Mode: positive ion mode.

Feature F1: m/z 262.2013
Mz 70.066 Int 55 <C4H8N+>, Mz 82.012 Int 43, Mz 84.081 Int 79 <C5H10N+>, Mz 84.960 Int 60, Mz 88.076 Int 714 <C4H10NO+>, Mz 102.138 Int 52, Mz 106.087 Int 999 <C4H12NO2+>, Mz 137.104 Int 58, Mz 156.138 Int 48, Mz 201.149 Int 180 <C11H21O3+>, Mz 244.190 Int 64 <C13H26NO3+>, Mz 262.202 Int 248 <precursor>
Annotation: Likely formula C13H27NO4 ([M+H]+, ion C13H28NO4+). Class: Fatty Acyls. It comes off at 166 s.
Candidates for C13H27NO4 [M+H]+, with the chance of each: O=C(CCCCCCCCO)N(CCO)CCO (in silico), p=13%; other, p=87%

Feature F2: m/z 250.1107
Mz 73.065 Int 35, Mz 105.001 Int 999 <C3H5O2S+>, Mz 143.053 Int 128 <C7H11OS+>, Mz 161.063 Int 370 <C7H13O2S+>, Mz 226.922 Int 74, Mz 226.955 Int 54, Mz 233.085 Int 49 <C10H17O4S+>, Mz 241.935 Int 40, Mz 250.110 Int 39 <precursor>
Annotation: Composition C10H20NO4S+; not identified further. Class: Carboxylic acids and derivatives. It comes off at 159 s.

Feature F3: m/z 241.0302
Mz 58.066 Int 55, Mz 74.007 Int 98 <C2H4NS+>, Mz 74.024 Int 389 <C2H4NO2+>, Mz 84.081 Int 65, Mz 86.097 Int 188, Mz 94.956 Int 65, Mz 109.076 Int 290, Mz 120.012 Int 896 <C3H6NO2S+>, Mz 122.027 Int 559 <C3H8NO2S+>, Mz 126.066 Int 291, Mz 126.103 Int 142, Mz 130.170 Int 60, Mz 144.987 Int 69, Mz 151.983 Int 999 <C3H6NO2S2+>, Mz 153.066 Int 92, Mz 153.999 Int 113 <C3H8NO2S2+>, Mz 169.133 Int 60, Mz 170.092 Int 169, Mz 181.177 Int 54, Mz 186.989 Int 103, Mz 195.025 Int 104 <C5H11N2O2S2+>, Mz 241.031 Int 252 <precursor>
Annotation: Tentative: Cystine (C6H12N2O4S2, [M+H]+), C(SSCC(N)C(=O)O)C(N)C(=O)O, or a close isomer. It comes off at 22 s.

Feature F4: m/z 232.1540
Mz 56.050 Int 25, Mz 60.082 Int 98 <C3H10N+>, Mz 74.061 Int 39, Mz 85.029 Int 999 <C4H5O2+>, Mz 102.055 Int 89, Mz 140.106 Int 33, Mz 142.086 Int 25, Mz 144.102 Int 24 <C7H14NO2+>, Mz 173.081 Int 201 <C8H13O4+>, Mz 186.112 Int 94, Mz 232.154 Int 342 <precursor>
Annotation: Lipid CAR 4:0 (C11H22NO4, [M]+), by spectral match. It comes off at 36 s.

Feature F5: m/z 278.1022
Mz 157.065 Int 352 <C11H9O+>, Mz 158.068 Int 38, Mz 159.044 Int 56 <C10H7O2+>, Mz 175.076 Int 38, Mz 200.070 Int 180 <C12H10NO2+>, Mz 201.055 Int 416 <C12H9O3+>, Mz 202.058 Int 26, Mz 204.043 Int 23, Mz 218.081 Int 82 <C12H12NO3+>, Mz 219.065 Int 552 <C12H11O4+>, Mz 220.068 Int 36, Mz 236.092 Int 999 <C12H14NO4+>, Mz 237.095 Int 64, Mz 260.092 Int 24, Mz 278.102 Int 258 <precursor>
Annotation: Best ion formula, uncertain: C14H16NO5+. It comes off at 154 s.

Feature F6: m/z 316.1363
Mz 52.968 Int 15, Mz 80.948 Int 32, Mz 113.021 Int 27 <C3H6NaO3+>, Mz 118.088 Int 22, Mz 143.032 Int 272 <C4H8NaO4+>, Mz 151.038 Int 19, Mz 154.084 Int 63 <C6H13NNaO2+>, Mz 158.996 Int 23, Mz 164.029 Int 65, Mz 164.919 Int 29, Mz 196.094 Int 398 <C8H15NNaO3+>, Mz 201.061 Int 84, Mz 202.068 Int 66 <C6H13NNaO5+>, Mz 212.973 Int 31, Mz 214.962 Int 55, Mz 218.115 Int 52, Mz 226.105 Int 26 <C9H17NNaO4+>, Mz 236.125 Int 69, Mz 254.137 Int 36 <C11H21NNaO4+>, Mz 272.147 Int 20 <C11H23NNaO5+>, Mz 280.115 Int 54, Mz 298.126 Int 73, Mz 316.136 Int 999 <precursor>
Annotation: Likely formula C12H23NO7 ([M+Na]+, ion C12H23NNaO7+). Class: Carboxylic acids and derivatives. It comes off at 23 s.
Candidates for C12H23NO7 [M+Na]+, with the chance of each: CC(C)CC(NC(C=O)C(O)C(O)C(O)CO)C(=O)O, p=9%; CCC(C)C(NC(C=O)C(O)C(O)C(O)CO)C(=O)O (in silico), p=8%; other, p=83%

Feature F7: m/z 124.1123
Mz 55.019 Int 17, Mz 55.055 Int 138 <C4H7+>, Mz 55.935 Int 60, Mz 56.050 Int 12, Mz 56.966 Int 10, Mz 58.066 Int 52 <C3H8N+>, Mz 64.928 Int 14, Mz 67.055 Int 99 <C5H7+>, Mz 69.071 Int 28 <C5H9+>, Mz 79.055 Int 298 <C6H7+>, Mz 80.058 Int 9, Mz 81.070 Int 137 <C6H9+>, Mz 82.066 Int 95 <C5H8N+>, Mz 83.050 Int 16, Mz 83.073 Int 22, Mz 83.086 Int 45 <C6H11+>, Mz 91.055 Int 18, Mz 95.086 Int 16 <C7H11+>, Mz 96.081 Int 23 <C6H10N+>, Mz 97.008 Int 19, Mz 97.102 Int 54 <C7H13+>, Mz 105.070 Int 16, Mz 107.086 Int 210 <C8H11+>, Mz 109.065 Int 14, Mz 109.089 Int 10, Mz 116.972 Int 13, Mz 122.019 Int 10, Mz 124.112 Int 999 <precursor>
Annotation: Composition C8H14N+; not identified further. It comes off at 153 s.

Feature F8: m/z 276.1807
Mz 70.066 Int 103 <C4H8N+>, Mz 83.086 Int 21, Mz 88.076 Int 779 <C4H10NO+>, Mz 89.080 Int 35, Mz 97.102 Int 41 <C7H13+>, Mz 106.087 Int 999 <C4H12NO2+>, Mz 107.090 Int 28, Mz 125.096 Int 34, Mz 215.128 Int 348 <C11H19O4+>, Mz 240.159 Int 100, Mz 258.170 Int 303 <C13H24NO4+>, Mz 276.180 Int 189 <precursor>
Annotation: Likely formula C13H25NO5 ([M+H]+, ion C13H26NO5+). It comes off at 162 s.
Candidates for C13H25NO5 [M+H]+, with the chance of each: O=C(O)CCCCCCCC(=O)OCCNCCO (in silico), p=19%; O=C(O)CCCCCCCC(=O)N(CCO)CCO (in silico), p=5%; other, p=76%

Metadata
Source: Rattus norvegicus
Mass spectrometer: Q Exactive
Preparation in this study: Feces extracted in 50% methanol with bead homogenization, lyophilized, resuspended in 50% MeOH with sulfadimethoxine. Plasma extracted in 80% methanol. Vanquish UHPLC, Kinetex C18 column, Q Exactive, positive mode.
Time: time point 4
Strain: Sprague Dawley
Extract: methanol-water methanol-water (4:1)
Latitude and longitude as deposited: 42.06 N, 87.67 W
Method: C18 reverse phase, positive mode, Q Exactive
Sleep: sleep deprivation
Material: blood plasma
Treatment: prebiotic diet (GOS and polydextrose)
Dataset: ONR Primary - Stool and Plasma
Tags: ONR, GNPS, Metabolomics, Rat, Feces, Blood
